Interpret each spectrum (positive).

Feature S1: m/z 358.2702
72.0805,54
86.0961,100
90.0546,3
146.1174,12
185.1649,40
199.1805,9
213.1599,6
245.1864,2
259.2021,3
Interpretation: Ion C18H36N3O4+, likely [M+H]+ of C18H35N3O4; structure open. Class: Polypeptides. Observed at 6.0 min.
Peaks:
  72.0805 C4H10N+
  86.0961 C5H12N+
  146.1174 C7H16NO2+
  185.1649 C10H21N2O+
  199.1805 C11H23N2O+
  213.1599 C11H21N2O2+

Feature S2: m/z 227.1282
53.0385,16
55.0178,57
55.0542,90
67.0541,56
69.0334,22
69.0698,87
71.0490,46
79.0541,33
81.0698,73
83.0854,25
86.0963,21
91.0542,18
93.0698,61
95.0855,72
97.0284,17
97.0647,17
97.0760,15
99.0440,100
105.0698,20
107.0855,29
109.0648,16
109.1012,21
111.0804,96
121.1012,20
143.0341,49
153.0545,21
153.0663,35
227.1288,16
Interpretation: The ion is best explained as C12H19O4+. Observed at 6.0 min.
Peaks:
  53.0385 C4H5+
  55.0178 C3H3O+
  55.0542 C4H7+
  67.0541 C5H7+
  69.0334 C4H5O+
  69.0698 C5H9+
  71.0490 C4H7O+
  79.0541 C6H7+
  81.0698 C6H9+
  83.0854 C6H11+
  91.0542 C7H7+
  93.0698 C7H9+
  95.0855 C7H11+
  97.0284 C5H5O2+
  97.0647 C6H9O+
  99.0440 C5H7O2+
  105.0698 C8H9+
  107.0855 C8H11+
  109.0648 C7H9O+
  109.1012 C8H13+
  111.0804 C7H11O+
  121.1012 C9H13+
  143.0341 C6H7O4+
  153.0545 C8H9O3+
  227.1288 C12H19O4+ (precursor)

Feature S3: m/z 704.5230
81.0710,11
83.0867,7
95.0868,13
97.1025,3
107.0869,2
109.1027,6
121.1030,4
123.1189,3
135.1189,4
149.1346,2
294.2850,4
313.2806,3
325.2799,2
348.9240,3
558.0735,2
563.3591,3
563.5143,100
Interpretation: Ion formula C38H75NO8P+; adduct and structure open. Class: Glycerophospholipids. Observed at 6.0 min.
Peaks:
  563.5143 C33H72O4P+

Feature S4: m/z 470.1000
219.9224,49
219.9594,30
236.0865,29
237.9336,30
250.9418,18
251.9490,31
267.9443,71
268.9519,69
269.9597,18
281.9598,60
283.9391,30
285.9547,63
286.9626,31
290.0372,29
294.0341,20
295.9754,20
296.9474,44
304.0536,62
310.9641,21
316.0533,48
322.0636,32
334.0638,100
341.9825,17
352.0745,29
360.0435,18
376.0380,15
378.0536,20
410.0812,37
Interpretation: Unknown. Observed at 6.0 min.

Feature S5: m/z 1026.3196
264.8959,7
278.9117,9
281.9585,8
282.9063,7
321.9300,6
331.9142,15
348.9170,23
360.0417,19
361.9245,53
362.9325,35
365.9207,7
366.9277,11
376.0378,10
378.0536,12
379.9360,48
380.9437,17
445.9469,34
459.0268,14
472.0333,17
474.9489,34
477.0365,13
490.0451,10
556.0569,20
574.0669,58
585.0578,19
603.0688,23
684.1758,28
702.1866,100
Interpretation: Not annotated. Observed at 6.0 min.

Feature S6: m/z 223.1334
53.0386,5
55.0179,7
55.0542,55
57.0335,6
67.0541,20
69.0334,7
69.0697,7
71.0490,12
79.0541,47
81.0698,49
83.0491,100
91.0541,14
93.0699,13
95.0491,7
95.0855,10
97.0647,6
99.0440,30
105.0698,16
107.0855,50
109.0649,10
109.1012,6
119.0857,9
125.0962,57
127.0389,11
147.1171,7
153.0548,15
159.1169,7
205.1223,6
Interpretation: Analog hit: 6-Pentyl-2H-pyran-2-one | CCCCCc1cccc(=O)o1 | [M+H]+ | delta +56.0262 | +C3H4O. So [M+H]+ of C13H18O3. Treat the relationship as a lead only. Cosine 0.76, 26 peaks. Observed at 6.1 min.
Peaks:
  53.0386 C4H5+
  55.0179 C3H3O+
  55.0542 C4H7+
  57.0335 C3H5O+
  67.0541 C5H7+
  69.0334 C4H5O+
  69.0697 C5H9+
  71.0490 C4H7O+
  79.0541 C6H7+
  81.0698 C6H9+
  83.0491 C5H7O+
  91.0541 C7H7+
  93.0699 C7H9+
  95.0491 C6H7O+
  95.0855 C7H11+
  97.0647 C6H9O+
  99.0440 C5H7O2+
  105.0698 C8H9+
  107.0855 C8H11+
  109.0649 C7H9O+
  125.0962 C8H13O+
  153.0548 C8H9O3+
  205.1223 C13H17O2+

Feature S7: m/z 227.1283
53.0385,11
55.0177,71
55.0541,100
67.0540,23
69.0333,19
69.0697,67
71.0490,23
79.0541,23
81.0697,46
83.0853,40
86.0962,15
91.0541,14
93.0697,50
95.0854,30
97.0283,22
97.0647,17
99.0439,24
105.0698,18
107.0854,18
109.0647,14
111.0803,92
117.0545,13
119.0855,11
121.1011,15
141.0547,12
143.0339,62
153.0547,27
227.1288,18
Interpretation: Formula only (level 4): ion C12H19O4+; adduct uncertain. Observed at 6.1 min.
Peaks:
  53.0385 C4H5+
  55.0177 C3H3O+
  55.0541 C4H7+
  67.0540 C5H7+
  69.0333 C4H5O+
  69.0697 C5H9+
  71.0490 C4H7O+
  79.0541 C6H7+
  81.0697 C6H9+
  83.0853 C6H11+
  91.0541 C7H7+
  93.0697 C7H9+
  95.0854 C7H11+
  97.0283 C5H5O2+
  97.0647 C6H9O+
  99.0439 C5H7O2+
  105.0698 C8H9+
  107.0854 C8H11+
  109.0647 C7H9O+
  111.0803 C7H11O+
  117.0545 C5H9O3+
  119.0855 C9H11+
  121.1011 C9H13+
  141.0547 C7H9O3+
  143.0339 C6H7O4+
  153.0547 C8H9O3+
  227.1288 C12H19O4+ (precursor)

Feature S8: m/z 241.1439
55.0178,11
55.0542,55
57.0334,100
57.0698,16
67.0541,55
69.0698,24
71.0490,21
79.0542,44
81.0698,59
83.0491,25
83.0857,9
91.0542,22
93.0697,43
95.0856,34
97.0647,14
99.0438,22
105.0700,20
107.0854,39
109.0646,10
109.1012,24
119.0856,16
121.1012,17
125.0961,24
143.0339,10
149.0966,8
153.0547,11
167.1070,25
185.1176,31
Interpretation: Ion formula C13H21O4+; adduct and structure open. Observed at 6.1 min.
Peaks:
  55.0178 C3H3O+
  55.0542 C4H7+
  57.0334 C3H5O+
  57.0698 C4H9+
  67.0541 C5H7+
  69.0698 C5H9+
  71.0490 C4H7O+
  79.0542 C6H7+
  81.0698 C6H9+
  83.0491 C5H7O+
  83.0857 C6H11+
  91.0542 C7H7+
  93.0697 C7H9+
  95.0856 C7H11+
  97.0647 C6H9O+
  99.0438 C5H7O2+
  105.0700 C8H9+
  107.0854 C8H11+
  109.0646 C7H9O+
  109.1012 C8H13+
  119.0856 C9H11+
  121.1012 C9H13+
  125.0961 C8H13O+
  143.0339 C6H7O4+
  149.0966 C10H13O+
  153.0547 C8H9O3+
  167.1070 C10H15O2+
  185.1176 C10H17O3+

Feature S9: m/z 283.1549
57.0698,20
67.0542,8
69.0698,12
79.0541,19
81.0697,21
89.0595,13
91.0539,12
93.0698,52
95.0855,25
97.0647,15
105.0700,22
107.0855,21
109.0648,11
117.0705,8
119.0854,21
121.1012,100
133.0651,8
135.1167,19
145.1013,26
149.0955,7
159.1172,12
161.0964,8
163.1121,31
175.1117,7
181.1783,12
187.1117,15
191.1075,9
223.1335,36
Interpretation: Ion C15H23O5+, likely [M+H]+ of C15H22O5; structure open. Observed at 6.1 min.
Peaks:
  57.0698 C4H9+
  67.0542 C5H7+
  69.0698 C5H9+
  79.0541 C6H7+
  81.0697 C6H9+
  89.0595 C4H9O2+
  91.0539 C7H7+
  93.0698 C7H9+
  95.0855 C7H11+
  97.0647 C6H9O+
  105.0700 C8H9+
  107.0855 C8H11+
  109.0648 C7H9O+
  117.0705 C9H9+
  119.0854 C9H11+
  121.1012 C9H13+
  133.0651 C9H9O+
  135.1167 C10H15+
  145.1013 C11H13+
  149.0955 C10H13O+
  159.1172 C12H15+
  161.0964 C11H13O+
  163.1121 C11H15O+
  175.1117 C12H15O+
  187.1117 C13H15O+
  191.1075 C12H15O2+
  223.1335 C13H19O3+

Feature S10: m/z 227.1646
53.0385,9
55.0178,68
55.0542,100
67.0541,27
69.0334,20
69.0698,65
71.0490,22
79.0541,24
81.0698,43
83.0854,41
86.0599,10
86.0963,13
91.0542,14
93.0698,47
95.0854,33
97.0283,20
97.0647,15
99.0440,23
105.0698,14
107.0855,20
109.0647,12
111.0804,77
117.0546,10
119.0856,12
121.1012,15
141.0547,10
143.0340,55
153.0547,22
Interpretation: Level 4: C13H23O3+. Observed at 6.2 min.
Peaks:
  53.0385 C4H5+
  55.0178 C3H3O+
  55.0542 C4H7+
  67.0541 C5H7+
  69.0334 C4H5O+
  69.0698 C5H9+
  71.0490 C4H7O+
  79.0541 C6H7+
  81.0698 C6H9+
  83.0854 C6H11+
  91.0542 C7H7+
  93.0698 C7H9+
  95.0854 C7H11+
  97.0283 C5H5O2+
  97.0647 C6H9O+
  99.0440 C5H7O2+
  105.0698 C8H9+
  107.0855 C8H11+
  109.0647 C7H9O+
  111.0804 C7H11O+
  117.0546 C5H9O3+
  119.0856 C9H11+
  121.1012 C9H13+
  141.0547 C7H9O3+

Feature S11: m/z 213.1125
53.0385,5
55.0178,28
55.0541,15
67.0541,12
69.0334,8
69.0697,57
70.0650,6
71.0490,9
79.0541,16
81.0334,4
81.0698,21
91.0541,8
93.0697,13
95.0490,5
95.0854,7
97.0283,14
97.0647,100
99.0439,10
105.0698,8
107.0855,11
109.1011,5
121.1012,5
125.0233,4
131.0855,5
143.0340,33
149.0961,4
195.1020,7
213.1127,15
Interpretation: Ion formula C11H17O4+; adduct and structure open. Observed at 6.2 min.
Peaks:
  53.0385 C4H5+
  55.0178 C3H3O+
  55.0541 C4H7+
  67.0541 C5H7+
  69.0334 C4H5O+
  69.0697 C5H9+
  71.0490 C4H7O+
  79.0541 C6H7+
  81.0334 C5H5O+
  81.0698 C6H9+
  91.0541 C7H7+
  93.0697 C7H9+
  95.0490 C6H7O+
  95.0854 C7H11+
  97.0283 C5H5O2+
  97.0647 C6H9O+
  99.0439 C5H7O2+
  105.0698 C8H9+
  107.0855 C8H11+
  109.1011 C8H13+
  121.1012 C9H13+
  125.0233 C6H5O3+
  131.0855 C10H11+
  143.0340 C6H7O4+
  149.0961 C10H13O+
  195.1020 C11H15O3+
  213.1127 C11H17O4+ (precursor)

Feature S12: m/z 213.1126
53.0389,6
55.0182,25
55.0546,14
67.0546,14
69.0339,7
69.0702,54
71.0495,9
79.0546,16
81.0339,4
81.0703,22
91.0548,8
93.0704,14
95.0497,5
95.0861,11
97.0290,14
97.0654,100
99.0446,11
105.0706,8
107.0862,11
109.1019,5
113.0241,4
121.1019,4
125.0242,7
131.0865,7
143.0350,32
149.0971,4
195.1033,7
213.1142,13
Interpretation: Ion formula C11H17O4+; adduct and structure open. Observed at 6.2 min.
Peaks:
  53.0389 C4H5+
  55.0182 C3H3O+
  55.0546 C4H7+
  67.0546 C5H7+
  69.0339 C4H5O+
  69.0702 C5H9+
  71.0495 C4H7O+
  79.0546 C6H7+
  81.0339 C5H5O+
  81.0703 C6H9+
  91.0548 C7H7+
  93.0704 C7H9+
  95.0497 C6H7O+
  95.0861 C7H11+
  97.0290 C5H5O2+
  97.0654 C6H9O+
  99.0446 C5H7O2+
  105.0706 C8H9+
  107.0862 C8H11+
  109.1019 C8H13+
  125.0242 C6H5O3+
  213.1142 C11H17O4+ (precursor)

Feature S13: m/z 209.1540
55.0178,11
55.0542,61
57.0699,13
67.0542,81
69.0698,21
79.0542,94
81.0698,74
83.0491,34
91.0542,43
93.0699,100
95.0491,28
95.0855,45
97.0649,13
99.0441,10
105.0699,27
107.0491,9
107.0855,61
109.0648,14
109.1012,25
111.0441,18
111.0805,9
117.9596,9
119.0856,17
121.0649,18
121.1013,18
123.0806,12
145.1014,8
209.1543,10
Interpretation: Ion formula C13H21O2+; adduct and structure open. Observed at 6.3 min.
Peaks:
  55.0178 C3H3O+
  55.0542 C4H7+
  57.0699 C4H9+
  67.0542 C5H7+
  69.0698 C5H9+
  79.0542 C6H7+
  81.0698 C6H9+
  83.0491 C5H7O+
  91.0542 C7H7+
  93.0699 C7H9+
  95.0491 C6H7O+
  95.0855 C7H11+
  97.0649 C6H9O+
  99.0441 C5H7O2+
  105.0699 C8H9+
  107.0491 C7H7O+
  107.0855 C8H11+
  109.0648 C7H9O+
  109.1012 C8H13+
  111.0441 C6H7O2+
  111.0805 C7H11O+
  119.0856 C9H11+
  121.0649 C8H9O+
  121.1013 C9H13+
  123.0806 C8H11O+
  145.1014 C11H13+
  209.1543 C13H21O2+ (precursor)

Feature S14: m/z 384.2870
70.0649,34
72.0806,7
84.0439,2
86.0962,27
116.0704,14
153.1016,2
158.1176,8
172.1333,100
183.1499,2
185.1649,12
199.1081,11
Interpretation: Ion formula C23H39NNaO2+; adduct and structure open. This ion alone may not settle the call. Observed at 6.3 min.
Peaks:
  70.0649 C4H8N+
  72.0806 C4H10N+
  86.0962 C5H12N+
  116.0704 C5H10NO2+
  158.1176 C8H16NO2+
  172.1333 C9H18NO2+

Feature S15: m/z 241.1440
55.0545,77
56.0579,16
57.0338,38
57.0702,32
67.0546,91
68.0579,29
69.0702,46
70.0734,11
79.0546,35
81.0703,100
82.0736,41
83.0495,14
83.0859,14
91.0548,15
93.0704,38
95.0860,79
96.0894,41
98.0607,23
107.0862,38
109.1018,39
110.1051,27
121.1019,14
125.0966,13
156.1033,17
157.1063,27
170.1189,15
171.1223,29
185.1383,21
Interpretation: Ion formula C13H21O4+; adduct and structure open. Observed at 6.3 min.
Peaks:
  55.0545 C4H7+
  57.0338 C3H5O+
  57.0702 C4H9+
  67.0546 C5H7+
  69.0702 C5H9+
  79.0546 C6H7+
  81.0703 C6H9+
  83.0495 C5H7O+
  83.0859 C6H11+
  91.0548 C7H7+
  93.0704 C7H9+
  95.0860 C7H11+
  107.0862 C8H11+
  109.1018 C8H13+
  121.1019 C9H13+
  125.0966 C8H13O+

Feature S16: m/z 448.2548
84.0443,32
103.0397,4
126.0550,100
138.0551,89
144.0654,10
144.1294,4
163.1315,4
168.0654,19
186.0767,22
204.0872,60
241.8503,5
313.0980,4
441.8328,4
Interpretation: Ion formula C21H38NO9+; adduct and structure open. Class: Organooxygen compounds. Observed at 6.3 min.
Peaks:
  84.0443 C4H6NO+
  103.0397 C4H7O3+
  126.0550 C6H8NO2+
  138.0551 C7H8NO2+
  144.0654 C6H10NO3+
  168.0654 C8H10NO3+
  186.0767 C8H12NO4+
  204.0872 C8H14NO5+

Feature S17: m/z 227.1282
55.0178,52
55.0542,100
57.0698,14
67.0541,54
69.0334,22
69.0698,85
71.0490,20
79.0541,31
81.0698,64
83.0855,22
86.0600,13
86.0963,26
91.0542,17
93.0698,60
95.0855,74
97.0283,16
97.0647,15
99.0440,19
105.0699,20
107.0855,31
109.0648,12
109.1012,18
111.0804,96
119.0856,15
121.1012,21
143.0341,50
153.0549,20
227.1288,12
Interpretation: Precursor ion composition C12H19O4+; no structure assigned. Observed at 6.4 min.
Peaks:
  55.0178 C3H3O+
  55.0542 C4H7+
  57.0698 C4H9+
  67.0541 C5H7+
  69.0334 C4H5O+
  69.0698 C5H9+
  71.0490 C4H7O+
  79.0541 C6H7+
  81.0698 C6H9+
  83.0855 C6H11+
  91.0542 C7H7+
  93.0698 C7H9+
  95.0855 C7H11+
  97.0283 C5H5O2+
  97.0647 C6H9O+
  99.0440 C5H7O2+
  105.0699 C8H9+
  107.0855 C8H11+
  109.0648 C7H9O+
  109.1012 C8H13+
  111.0804 C7H11O+
  119.0856 C9H11+
  121.1012 C9H13+
  143.0341 C6H7O4+
  153.0549 C8H9O3+
  227.1288 C12H19O4+ (precursor)

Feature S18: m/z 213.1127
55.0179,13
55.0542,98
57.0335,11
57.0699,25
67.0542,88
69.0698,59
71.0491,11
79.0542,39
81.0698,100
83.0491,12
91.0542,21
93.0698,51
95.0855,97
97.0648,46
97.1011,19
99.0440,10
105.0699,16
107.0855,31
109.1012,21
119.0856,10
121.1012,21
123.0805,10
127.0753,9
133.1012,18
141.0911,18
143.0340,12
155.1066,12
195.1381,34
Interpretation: Ion formula C11H17O4+; adduct and structure open. Observed at 6.4 min.
Peaks:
  55.0179 C3H3O+
  55.0542 C4H7+
  57.0335 C3H5O+
  57.0699 C4H9+
  67.0542 C5H7+
  69.0698 C5H9+
  71.0491 C4H7O+
  79.0542 C6H7+
  81.0698 C6H9+
  83.0491 C5H7O+
  91.0542 C7H7+
  93.0698 C7H9+
  95.0855 C7H11+
  97.0648 C6H9O+
  97.1011 C7H13+
  99.0440 C5H7O2+
  105.0699 C8H9+
  107.0855 C8H11+
  109.1012 C8H13+
  119.0856 C9H11+
  121.1012 C9H13+
  123.0805 C8H11O+
  127.0753 C7H11O2+
  133.1012 C10H13+
  141.0911 C8H13O2+
  143.0340 C6H7O4+
  155.1066 C9H15O2+

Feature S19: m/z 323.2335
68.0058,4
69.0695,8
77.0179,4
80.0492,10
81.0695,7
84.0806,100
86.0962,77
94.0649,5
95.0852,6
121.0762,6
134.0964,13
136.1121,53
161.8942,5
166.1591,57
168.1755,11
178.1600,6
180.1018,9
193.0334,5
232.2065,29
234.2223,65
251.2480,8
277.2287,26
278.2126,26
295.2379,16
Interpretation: Ion formula C18H31N2O3+; adduct and structure open. Class: Carboxylic acids and derivatives. Observed at 6.4 min.
Peaks:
  69.0695 C5H9+
  80.0492 C5H6N+
  81.0695 C6H9+
  84.0806 C5H10N+
  86.0962 C5H12N+
  94.0649 C6H8N+
  95.0852 C7H11+
  121.0762 C7H9N2+
  134.0964 C9H12N+
  136.1121 C9H14N+
  166.1591 C11H20N+
  168.1755 C11H22N+
  180.1018 C10H14NO2+
  232.2065 C16H26N+
  234.2223 C16H28N+
  251.2480 C16H31N2+
  295.2379 C17H31N2O2+

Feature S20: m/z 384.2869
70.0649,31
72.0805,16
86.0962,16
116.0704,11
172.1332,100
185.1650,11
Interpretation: Ion formula C23H39NNaO2+; adduct and structure open. This ion alone may not settle the call. Observed at 6.4 min.
Peaks:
  70.0649 C4H8N+
  72.0805 C4H10N+
  86.0962 C5H12N+
  116.0704 C5H10NO2+
  172.1332 C9H18NO2+

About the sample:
Species: Streptomyces coelicolor
Mass spectrometer: Orbitrap ID-X
Sample: method: Orbitrap ID-X LC-MS/MS; extract: butanol
Data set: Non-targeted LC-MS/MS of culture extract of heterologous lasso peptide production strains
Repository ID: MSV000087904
